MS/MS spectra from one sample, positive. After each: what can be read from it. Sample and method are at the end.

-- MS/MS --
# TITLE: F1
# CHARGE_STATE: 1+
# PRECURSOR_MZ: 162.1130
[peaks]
162.113 999 = C7H16NO3+ (precursor)
103.039 377 = C4H7O3+
60.081 219 = C3H10N+
85.029 213 = C4H5O2+
87.056 159
102.092 119 = C5H12NO+
106.073 117
138.986 79
119.018 56
134.060 53
56.965 52
106.066 48
50.011 42
84.033 40
Assignment: Composition C7H16NO3+; not identified further. Retention time: 265 s.

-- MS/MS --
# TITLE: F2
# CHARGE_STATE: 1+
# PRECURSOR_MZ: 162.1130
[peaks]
162.113 999 = C7H16NO3+ (precursor)
103.039 365 = C4H7O3+
60.082 268 = C3H10N+
87.056 194
85.029 124 = C4H5O2+
138.986 117
134.060 106
106.074 102
105.034 71
102.092 57 = C5H12NO+
135.066 48
58.925 48
139.030 47
74.061 42 = C3H8NO+
79.054 40 = C6H7+
85.068 40
99.869 38
Assignment: Composition C7H16NO3+; not identified further. Retention time: 260 s.

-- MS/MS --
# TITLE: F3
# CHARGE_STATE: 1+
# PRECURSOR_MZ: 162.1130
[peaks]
116.071 999 = C5H10NO2+
70.066 817 = C4H8N+
162.113 643 = C7H16NO3+ (precursor)
59.061 541
87.056 374
88.040 307 = C3H6NO2+
85.077 258
98.060 229 = C5H8NO+
103.039 226 = C4H7O3+
84.960 210
60.082 203 = C3H10N+
60.045 198 = C2H6NO+
74.061 179 = C3H8NO+
102.055 176 = C4H8NO2+
72.045 174 = C3H6NO+
101.071 172
106.073 160
116.972 154
56.050 152 = C3H6N+
145.060 143
100.040 142 = C4H6NO2+
129.066 138
85.029 138 = C4H5O2+
75.056 133
102.092 132 = C5H12NO+
138.986 129
134.060 118
88.076 115 = C4H10NO+
Assignment: Composition C7H16NO3+; not identified further. Retention time: 118 s.

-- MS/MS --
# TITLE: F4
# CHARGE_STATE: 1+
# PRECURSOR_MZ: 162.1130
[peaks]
162.112 999 = C7H16NO3+ (precursor)
103.039 365 = C4H7O3+
60.082 255 = C3H10N+
85.029 147 = C4H5O2+
87.056 139
102.092 127 = C5H12NO+
106.073 97
138.985 89
134.069 68
116.071 59 = C5H10NO2+
120.089 56
56.966 55
91.055 54 = C7H7+
115.970 51
134.060 51
118.066 49
144.045 46
134.857 43
85.062 42
98.070 38
98.020 36
Assignment: Composition C7H16NO3+; not identified further. Retention time: 263 s.

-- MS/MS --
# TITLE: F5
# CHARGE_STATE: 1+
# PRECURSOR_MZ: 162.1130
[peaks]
116.071 999 = C5H10NO2+
70.066 736 = C4H8N+
162.113 629 = C7H16NO3+ (precursor)
59.061 447
88.040 373 = C3H6NO2+
60.081 318 = C3H10N+
87.056 264
98.060 227 = C5H8NO+
84.960 224
60.045 180 = C2H6NO+
103.039 175 = C4H7O3+
116.972 162
85.077 152
100.040 148 = C4H6NO2+
129.065 145
106.073 140
75.056 140
88.076 132 = C4H10NO+
117.066 131
134.060 130
102.055 126 = C4H8NO2+
144.066 125
102.092 125 = C5H12NO+
72.081 117 = C4H10N+
72.045 115 = C3H6NO+
83.061 113
56.050 109 = C3H6N+
145.061 105
Assignment: Composition C7H16NO3+; not identified further. Retention time: 110 s.

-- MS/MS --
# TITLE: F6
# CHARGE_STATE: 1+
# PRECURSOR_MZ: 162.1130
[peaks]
162.113 999 = C7H16NO3+ (precursor)
103.039 354 = C4H7O3+
60.082 248 = C3H10N+
87.056 220
85.029 174 = C4H5O2+
106.074 146
134.060 118
102.092 115 = C5H12NO+
106.066 93
74.060 78 = C3H8NO+
147.040 77
106.992 70
105.034 69
160.008 64
59.061 60
73.875 52
Assignment: Composition C7H16NO3+; not identified further. Retention time: 264 s.

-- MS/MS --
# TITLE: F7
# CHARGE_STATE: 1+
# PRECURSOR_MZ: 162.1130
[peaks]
116.071 999 = C5H10NO2+
70.066 775 = C4H8N+
162.113 606 = C7H16NO3+ (precursor)
59.061 469
87.056 294
88.040 280 = C3H6NO2+
84.960 250
85.077 248
60.081 216 = C3H10N+
103.039 168 = C4H7O3+
74.060 161 = C3H8NO+
98.060 155 = C5H8NO+
100.040 154 = C4H6NO2+
117.066 152
102.055 151 = C4H8NO2+
85.029 140 = C4H5O2+
134.060 126
129.066 125
99.055 122
145.061 118
56.050 115 = C3H6N+
60.045 115 = C2H6NO+
72.045 111 = C3H6NO+
101.071 111
72.082 111 = C4H10N+
106.074 110
145.097 107
144.066 105
Assignment: Composition C7H16NO3+; not identified further. Retention time: 111 s.

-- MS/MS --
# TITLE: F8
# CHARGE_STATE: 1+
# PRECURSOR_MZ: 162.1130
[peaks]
162.112 999 = C7H16NO3+ (precursor)
103.039 352 = C4H7O3+
60.081 268 = C3H10N+
87.056 247
106.073 136
85.029 130 = C4H5O2+
138.986 129
102.092 95 = C5H12NO+
134.068 87
134.059 70
59.061 68
134.105 65
79.055 62 = C6H7+
57.034 61 = C3H5O+
106.065 50
115.971 49
Assignment: Composition C7H16NO3+; not identified further. Retention time: 250 s.

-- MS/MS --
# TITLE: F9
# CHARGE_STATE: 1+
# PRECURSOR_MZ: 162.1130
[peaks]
116.071 999 = C5H10NO2+
162.113 741 = C7H16NO3+ (precursor)
70.066 628 = C4H8N+
59.061 457
87.056 352
103.039 301 = C4H7O3+
84.960 268
85.029 257 = C4H5O2+
88.040 237 = C3H6NO2+
60.082 235 = C3H10N+
85.077 216
60.045 196 = C2H6NO+
117.066 196
102.055 192 = C4H8NO2+
98.060 166 = C5H8NO+
101.071 153
145.061 153
116.972 150
75.056 145
72.081 144 = C4H10N+
100.040 133 = C4H6NO2+
116.035 127
134.060 126
120.081 123
106.073 120
135.091 116
129.066 114
135.055 113
Assignment: Composition C7H16NO3+; not identified further. Retention time: 125 s.

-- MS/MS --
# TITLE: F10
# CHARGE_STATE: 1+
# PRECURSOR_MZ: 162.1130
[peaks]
116.071 999 = C5H10NO2+
70.066 817 = C4H8N+
162.113 650 = C7H16NO3+ (precursor)
88.040 478 = C3H6NO2+
59.061 461
85.076 300
87.056 297
72.045 245 = C3H6NO+
103.039 233 = C4H7O3+
84.960 229
98.060 189 = C5H8NO+
100.040 188 = C4H6NO2+
60.081 162 = C3H10N+
56.050 156 = C3H6N+
106.074 153
60.045 146 = C2H6NO+
88.076 145 = C4H10NO+
144.065 139
116.972 137
145.061 133
134.060 131
117.066 129
138.986 128
145.097 125
101.071 125
102.055 125 = C4H8NO2+
106.066 124
75.056 120
Assignment: Composition C7H16NO3+; not identified further. Retention time: 116 s.

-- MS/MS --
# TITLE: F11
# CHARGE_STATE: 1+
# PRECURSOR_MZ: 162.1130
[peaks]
162.113 999 = C7H16NO3+ (precursor)
103.039 483 = C4H7O3+
60.081 312 = C3H10N+
87.056 198
106.073 137
85.029 123 = C4H5O2+
134.060 117
102.092 111 = C5H12NO+
134.069 91
138.986 89
105.070 61
120.081 58
116.071 55 = C5H10NO2+
150.003 53
115.971 52
144.101 47 = C7H14NO2+
Assignment: Composition C7H16NO3+; not identified further. Retention time: 264 s.

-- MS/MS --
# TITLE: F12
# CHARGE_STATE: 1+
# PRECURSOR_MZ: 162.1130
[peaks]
162.113 999 = C7H16NO3+ (precursor)
103.039 427 = C4H7O3+
60.081 295 = C3H10N+
87.056 175
85.029 125 = C4H5O2+
102.092 121 = C5H12NO+
106.074 111
138.986 97
115.971 85
59.061 66
134.060 60
106.066 54
70.074 51
91.054 45 = C7H7+
Assignment: Composition C7H16NO3+; not identified further. Retention time: 261 s.

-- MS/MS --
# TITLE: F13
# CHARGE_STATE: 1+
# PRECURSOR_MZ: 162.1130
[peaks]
116.071 999 = C5H10NO2+
70.066 606 = C4H8N+
162.113 534 = C7H16NO3+ (precursor)
59.061 398
88.040 316 = C3H6NO2+
87.056 251
85.077 244
84.960 232
98.061 225 = C5H8NO+
103.039 191 = C4H7O3+
60.045 161 = C2H6NO+
106.073 158
60.081 143 = C3H10N+
134.060 143
101.071 137
117.066 137
102.055 132 = C4H8NO2+
144.066 130
72.045 125 = C3H6NO+
74.061 114 = C3H8NO+
138.985 114
100.040 111 = C4H6NO2+
85.029 111 = C4H5O2+
129.066 110
145.097 100
88.076 98 = C4H10NO+
102.092 96 = C5H12NO+
145.060 92
Assignment: Composition C7H16NO3+; not identified further. Retention time: 113 s.

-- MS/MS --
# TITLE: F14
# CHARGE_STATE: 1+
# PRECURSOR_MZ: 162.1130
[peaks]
116.071 999 = C5H10NO2+
70.066 734 = C4H8N+
162.113 695 = C7H16NO3+ (precursor)
59.061 408
88.040 309 = C3H6NO2+
85.076 273
103.039 267 = C4H7O3+
87.056 243
84.960 238
98.060 226 = C5H8NO+
106.074 196
60.081 180 = C3H10N+
117.066 161
100.040 161 = C4H6NO2+
72.045 156 = C3H6NO+
116.972 149
85.029 143 = C4H5O2+
120.081 140
145.061 130
144.066 128
60.045 126 = C2H6NO+
74.061 126 = C3H8NO+
101.071 125
106.066 119
72.081 114 = C4H10N+
75.056 114
88.076 108 = C4H10NO+
56.050 106 = C3H6N+
Assignment: Composition C7H16NO3+; not identified further. Retention time: 111 s.

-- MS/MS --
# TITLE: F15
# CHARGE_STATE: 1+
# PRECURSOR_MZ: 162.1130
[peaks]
116.071 999 = C5H10NO2+
70.066 816 = C4H8N+
162.113 699 = C7H16NO3+ (precursor)
59.061 644
87.056 327
88.040 327 = C3H6NO2+
85.076 263
117.066 223
84.960 202
60.082 197 = C3H10N+
103.039 194 = C4H7O3+
60.045 193 = C2H6NO+
106.073 190
134.060 185
98.060 177 = C5H8NO+
100.040 167 = C4H6NO2+
144.065 165
116.972 155
138.986 150
75.056 148
145.060 143
72.045 142 = C3H6NO+
72.081 139 = C4H10N+
79.055 126 = C6H7+
114.956 120
85.029 115 = C4H5O2+
88.076 114 = C4H10NO+
102.055 113 = C4H8NO2+
Assignment: Composition C7H16NO3+; not identified further. Retention time: 123 s.

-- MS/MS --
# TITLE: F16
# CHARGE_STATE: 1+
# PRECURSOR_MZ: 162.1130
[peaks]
116.071 999 = C5H10NO2+
70.066 915 = C4H8N+
162.113 699 = C7H16NO3+ (precursor)
59.061 480
88.040 388 = C3H6NO2+
87.056 313
103.039 261 = C4H7O3+
85.076 229
106.073 183
74.061 177 = C3H8NO+
98.061 175 = C5H8NO+
134.060 169
84.960 169
100.039 164 = C4H6NO2+
101.071 151
72.081 150 = C4H10N+
85.029 147 = C4H5O2+
117.065 144
56.050 141 = C3H6N+
116.972 141
129.066 135
72.045 126 = C3H6NO+
60.082 123 = C3H10N+
135.091 117
60.045 115 = C2H6NO+
145.061 111
102.092 110 = C5H12NO+
134.069 109
Assignment: Composition C7H16NO3+; not identified further. Retention time: 113 s.

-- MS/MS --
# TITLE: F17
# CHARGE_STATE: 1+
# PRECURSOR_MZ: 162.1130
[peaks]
116.071 999 = C5H10NO2+
70.066 649 = C4H8N+
162.113 465 = C7H16NO3+ (precursor)
88.040 367 = C3H6NO2+
59.061 323
87.056 286
103.039 256 = C4H7O3+
85.076 222
72.045 193 = C3H6NO+
98.060 189 = C5H8NO+
60.081 182 = C3H10N+
106.074 165
100.040 142 = C4H6NO2+
84.960 139
134.059 125
144.065 123
117.066 120
145.061 119
102.055 118 = C4H8NO2+
72.081 114 = C4H10N+
85.029 112 = C4H5O2+
60.045 111 = C2H6NO+
145.097 110
75.056 108
88.076 102 = C4H10NO+
134.105 101
138.986 101
74.061 99 = C3H8NO+
Assignment: Composition C7H16NO3+; not identified further. Retention time: 116 s.

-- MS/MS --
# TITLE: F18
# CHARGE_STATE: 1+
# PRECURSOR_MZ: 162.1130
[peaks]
116.071 999 = C5H10NO2+
70.066 753 = C4H8N+
162.113 678 = C7H16NO3+ (precursor)
59.061 488
88.040 333 = C3H6NO2+
87.056 324
84.960 313
103.039 291 = C4H7O3+
60.045 230 = C2H6NO+
106.074 197
85.077 193
98.060 187 = C5H8NO+
60.082 187 = C3H10N+
74.061 175 = C3H8NO+
72.045 167 = C3H6NO+
101.072 163
56.050 162 = C3H6N+
100.040 151 = C4H6NO2+
116.972 148
134.069 144
144.066 141
102.055 140 = C4H8NO2+
75.056 140
72.081 134 = C4H10N+
134.060 132
99.056 131
145.061 116
117.066 115
Assignment: Composition C7H16NO3+; not identified further. Retention time: 120 s.

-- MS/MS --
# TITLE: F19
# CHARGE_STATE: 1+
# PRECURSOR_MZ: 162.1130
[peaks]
116.071 999 = C5H10NO2+
162.113 840 = C7H16NO3+ (precursor)
70.066 823 = C4H8N+
59.061 567
87.056 455
88.040 394 = C3H6NO2+
103.039 381 = C4H7O3+
85.076 334
84.960 285
60.081 245 = C3H10N+
72.045 226 = C3H6NO+
60.045 216 = C2H6NO+
102.055 212 = C4H8NO2+
74.061 188 = C3H8NO+
117.066 185
56.050 183 = C3H6N+
116.972 169
101.071 168
145.060 166
144.065 165
134.060 157
98.060 144 = C5H8NO+
106.073 144
100.040 143 = C4H6NO2+
138.986 142
105.034 141
120.081 136
115.971 118
Assignment: Composition C7H16NO3+; not identified further. Retention time: 122 s.

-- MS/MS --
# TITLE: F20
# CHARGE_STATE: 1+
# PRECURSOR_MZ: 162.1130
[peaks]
116.071 999 = C5H10NO2+
70.066 781 = C4H8N+
162.113 550 = C7H16NO3+ (precursor)
59.061 504
103.039 350 = C4H7O3+
87.056 332
88.040 278 = C3H6NO2+
85.076 261
60.081 217 = C3H10N+
84.960 197
100.039 185 = C4H6NO2+
98.060 183 = C5H8NO+
117.066 179
106.074 170
60.045 162 = C2H6NO+
75.056 157
88.076 156 = C4H10NO+
145.061 149
144.065 145
101.071 142
56.050 141 = C3H6N+
72.045 140 = C3H6NO+
134.069 137
120.081 135
129.066 131
145.097 127
74.061 127 = C3H8NO+
102.055 124 = C4H8NO2+
Assignment: Composition C7H16NO3+; not identified further. Retention time: 112 s.

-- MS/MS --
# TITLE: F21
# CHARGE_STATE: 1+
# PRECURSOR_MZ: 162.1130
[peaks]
162.113 999 = C7H16NO3+ (precursor)
103.039 482 = C4H7O3+
60.082 292 = C3H10N+
87.056 208
85.029 136 = C4H5O2+
102.092 124 = C5H12NO+
134.069 105
138.986 100
106.073 97
115.971 95
134.105 79
134.060 69
105.033 63
101.071 57
106.067 51
Assignment: Composition C7H16NO3+; not identified further. Retention time: 261 s.

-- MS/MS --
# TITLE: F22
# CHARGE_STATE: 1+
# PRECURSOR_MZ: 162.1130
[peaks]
116.071 999 = C5H10NO2+
70.066 731 = C4H8N+
162.113 524 = C7H16NO3+ (precursor)
59.061 506
88.040 420 = C3H6NO2+
87.056 364
85.077 242
103.040 236 = C4H7O3+
60.082 200 = C3H10N+
106.074 193
84.960 190
134.060 190
101.072 189
72.045 173 = C3H6NO+
98.061 167 = C5H8NO+
56.050 159 = C3H6N+
144.066 158
114.957 154
102.055 154 = C4H8NO2+
116.973 153
117.980 150
134.105 148
100.040 147 = C4H6NO2+
88.076 146 = C4H10NO+
72.082 144 = C4H10N+
138.986 144
134.070 141
145.061 133
Assignment: Composition C7H16NO3+; not identified further. Retention time: 121 s.

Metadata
Acquired on: Q Exactive Plus
This injection: run type: standard; dose: 100 uM; material: carnitine
Dataset: Swabbing Project Massive Documents data
Keywords: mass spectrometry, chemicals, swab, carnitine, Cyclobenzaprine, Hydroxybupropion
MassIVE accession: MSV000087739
